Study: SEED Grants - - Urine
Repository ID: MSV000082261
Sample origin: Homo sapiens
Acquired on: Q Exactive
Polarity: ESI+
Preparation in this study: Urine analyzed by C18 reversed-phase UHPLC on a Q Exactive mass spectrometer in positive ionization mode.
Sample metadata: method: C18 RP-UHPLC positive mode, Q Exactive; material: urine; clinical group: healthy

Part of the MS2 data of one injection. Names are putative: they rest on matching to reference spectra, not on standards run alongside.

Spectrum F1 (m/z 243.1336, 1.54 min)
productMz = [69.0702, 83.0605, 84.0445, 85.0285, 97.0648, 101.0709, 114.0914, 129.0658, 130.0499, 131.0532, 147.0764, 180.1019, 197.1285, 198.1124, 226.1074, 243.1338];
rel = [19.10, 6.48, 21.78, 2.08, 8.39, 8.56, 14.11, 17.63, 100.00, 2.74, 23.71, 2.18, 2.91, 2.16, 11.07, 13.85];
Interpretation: Likely formula C11H18N2O4 ([M+H]+, ion C11H19N2O4+). Likely class: Carboxylic acids and derivatives.
Fragment ions: 69.0702 C5H9+ (C6H10N2O4 lost); 83.0605 C4H7N2+ (C7H12O4 lost); 84.0445 C4H6NO+ (C7H13NO3 lost); 97.0648 C6H9O+ (C5H10N2O3 lost); 101.0709 C4H9N2O+ (C7H10O3 lost); 114.0914 C6H12NO+ (C5H7NO3 lost); 129.0658 C5H9N2O2+ (C6H10O2 lost); 130.0499 C5H8NO3+ (C6H11NO lost); 147.0764 C5H11N2O3+ (C6H8O lost); 226.1074 C11H16NO4+ (NH3 lost); 243.1338 C11H19N2O4+ precursor

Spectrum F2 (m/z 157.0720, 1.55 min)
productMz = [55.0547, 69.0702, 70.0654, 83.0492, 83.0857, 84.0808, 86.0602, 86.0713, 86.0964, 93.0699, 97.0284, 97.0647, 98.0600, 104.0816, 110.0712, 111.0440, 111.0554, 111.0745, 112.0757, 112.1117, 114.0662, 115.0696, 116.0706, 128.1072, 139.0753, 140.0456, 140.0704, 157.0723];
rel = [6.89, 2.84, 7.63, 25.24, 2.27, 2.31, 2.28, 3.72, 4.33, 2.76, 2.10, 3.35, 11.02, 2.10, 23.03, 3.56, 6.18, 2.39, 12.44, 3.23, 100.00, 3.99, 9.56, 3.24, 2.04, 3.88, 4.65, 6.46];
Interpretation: Composition C5H9N4O2+; not identified further.
Fragment ions: 70.0654 C4H8N+ (CHN3O2 lost); 114.0662 C4H8N3O+ (HNCO lost); 157.0723 C5H9N4O2+ precursor

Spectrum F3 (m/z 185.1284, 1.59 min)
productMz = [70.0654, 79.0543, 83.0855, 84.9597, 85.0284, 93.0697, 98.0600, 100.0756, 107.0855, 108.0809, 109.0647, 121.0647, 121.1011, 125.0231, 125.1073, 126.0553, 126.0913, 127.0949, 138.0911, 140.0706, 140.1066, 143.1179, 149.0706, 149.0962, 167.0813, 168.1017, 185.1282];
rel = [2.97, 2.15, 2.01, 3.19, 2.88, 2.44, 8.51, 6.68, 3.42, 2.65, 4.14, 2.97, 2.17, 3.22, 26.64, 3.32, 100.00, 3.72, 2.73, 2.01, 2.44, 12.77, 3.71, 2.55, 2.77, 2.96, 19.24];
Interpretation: Likely formula C9H16N2O2 ([M+H]+, ion C9H17N2O2+).
Fragment ions: 98.0600 C5H8NO+ (C4H9NO lost); 100.0756 C5H10NO+ (C4H7NO lost); 109.0647 C7H9O+ (C2H8N2O lost); 125.1073 C7H13N2+ (C2H4O2 lost); 126.0913 C7H12NO+ (C2H5NO lost); 143.1179 C7H15N2O+ (C2H2O lost); 185.1282 C9H17N2O2+ precursor
Possible structures for C9H16N2O2 [M+H]+ (probability): N-[3-(2-oxopyrrolidin-1-yl)propyl]acetamide, CC(=O)NCCCN1CCCC1=O (0.48); not listed (0.52)

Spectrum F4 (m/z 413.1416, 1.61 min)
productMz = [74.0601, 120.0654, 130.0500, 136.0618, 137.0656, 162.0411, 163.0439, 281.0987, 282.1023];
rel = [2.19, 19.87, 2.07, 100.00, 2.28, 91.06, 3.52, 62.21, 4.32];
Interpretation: [M+H]+, C15H20N6O8, C1(O)C(CO)OC(n2cnc3c(NC(=O)NC(C(=O)O)C(C)O)ncnc32)C1O, N6-Threonylcarbamoyladenosine [level 2]. Compound class: Purine nucleosides.
Fragment ions: 74.0601 C3H8NO+; 120.0654 C4H10NO3+ from *NC(C(=O)O)C(C)O; 136.0618 C5H6N5+ protonated adenine; 162.0411 C6H4N5O+; 281.0987 C10H13N6O4+ from *n1cnc2c(NC(=O)NC(C(=O)O)C(C)O)ncnc21

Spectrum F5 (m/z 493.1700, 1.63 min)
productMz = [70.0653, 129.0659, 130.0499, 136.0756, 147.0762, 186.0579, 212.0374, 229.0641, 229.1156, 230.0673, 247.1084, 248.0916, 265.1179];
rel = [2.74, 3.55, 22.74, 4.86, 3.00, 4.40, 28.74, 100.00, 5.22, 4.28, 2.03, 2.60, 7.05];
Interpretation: No confident match or formula.

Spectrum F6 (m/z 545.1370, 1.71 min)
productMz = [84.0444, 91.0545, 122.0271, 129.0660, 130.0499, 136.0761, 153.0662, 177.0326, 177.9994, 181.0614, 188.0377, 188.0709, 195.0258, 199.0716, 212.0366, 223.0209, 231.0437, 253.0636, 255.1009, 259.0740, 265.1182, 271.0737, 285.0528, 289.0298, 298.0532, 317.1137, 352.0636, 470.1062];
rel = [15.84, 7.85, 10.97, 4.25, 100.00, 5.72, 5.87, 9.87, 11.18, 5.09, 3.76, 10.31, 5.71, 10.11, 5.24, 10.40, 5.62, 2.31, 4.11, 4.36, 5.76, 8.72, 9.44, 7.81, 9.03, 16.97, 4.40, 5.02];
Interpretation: Likely formula C21H28N4O9S2 ([M+H]+, ion C21H29N4O9S2+). Likely class: Carboxylic acids and derivatives.
Fragment ions: 84.0444 C4H6NO+; 91.0545 C7H7+; 122.0271 C3H8NO2S+; 129.0660 C5H9N2O2+; 130.0499 C5H8NO3+; 136.0761 C8H10NO+; 153.0662 C7H9N2O2+; 177.9994 C5H8NO2S2+; 181.0614 C8H9N2O3+; 188.0709 C11H10NO2+; 199.0716 C8H11N2O4+; 265.1182 C13H17N2O4+; 271.0737 C11H15N2O4S+
Possible structures for C21H28N4O9S2 [M+H]+ (probability): NC(CSSCC(NC(=O)CCC(NC(=O)Cc1ccccc1)C(=O)O)C(=O)NCC(=O)O)C(=O)O (in silico) (0.20); not listed (0.80)

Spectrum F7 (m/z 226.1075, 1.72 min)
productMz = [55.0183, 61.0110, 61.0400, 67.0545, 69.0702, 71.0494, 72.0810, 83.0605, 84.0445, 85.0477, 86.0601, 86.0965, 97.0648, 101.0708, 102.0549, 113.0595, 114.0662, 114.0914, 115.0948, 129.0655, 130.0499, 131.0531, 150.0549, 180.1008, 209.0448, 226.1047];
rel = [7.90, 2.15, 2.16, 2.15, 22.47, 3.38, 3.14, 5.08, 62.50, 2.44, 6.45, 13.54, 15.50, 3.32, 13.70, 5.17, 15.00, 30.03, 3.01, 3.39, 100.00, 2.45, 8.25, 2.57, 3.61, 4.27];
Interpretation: Composition C11H16NO4+; not identified further.
Fragment ions: 55.0183 C3H3O+ (C8H13NO3 lost); 69.0702 C5H9+ (C6H7NO4 lost); 84.0445 C4H6NO+ (C7H10O3 lost); 86.0601 C4H8NO+ (C7H8O3 lost); 86.0965 C5H12N+ (C6H4O4 lost); 97.0648 C6H9O+ (C5H7NO3 lost); 102.0549 C4H8NO2+ (C7H8O2 lost); 113.0595 C6H9O2+ (C5H7NO2 lost); 114.0914 C6H12NO+ (C5H4O3 lost); 130.0499 C5H8NO3+ (C6H8O lost); 150.0549 C8H8NO2+ (C3H8O2 lost); 226.1047 C11H16NO4+ precursor

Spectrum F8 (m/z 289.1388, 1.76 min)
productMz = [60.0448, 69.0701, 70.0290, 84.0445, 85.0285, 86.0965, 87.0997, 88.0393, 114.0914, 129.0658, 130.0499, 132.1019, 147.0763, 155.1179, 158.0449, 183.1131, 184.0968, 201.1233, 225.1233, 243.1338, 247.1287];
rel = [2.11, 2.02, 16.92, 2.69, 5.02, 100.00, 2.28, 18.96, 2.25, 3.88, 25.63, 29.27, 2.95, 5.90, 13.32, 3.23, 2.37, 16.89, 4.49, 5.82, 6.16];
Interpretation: Likely formula C12H20N2O6 ([M+H]+, ion C12H21N2O6+). Likely class: Carboxylic acids and derivatives.
Fragment ions: 70.0290 C3H4NO+; 85.0285 C4H5O2+; 86.0965 C5H12N+; 88.0393 C3H6NO2+; 130.0499 C5H8NO3+ (C7H13NO3 lost); 132.1019 C6H14NO2+ (C6H7NO4 lost); 155.1179 C8H15N2O+ (C4H6O5 lost); 158.0449 C6H8NO4+ (C6H13NO2 lost); 201.1233 C9H17N2O3+ (C3H4O3 lost); 225.1233 C11H17N2O3+ (CH2O2 + H2O lost); 243.1338 C11H19N2O4+ (CH2O2 lost); 247.1287 C10H19N2O5+ (C2H2O lost)
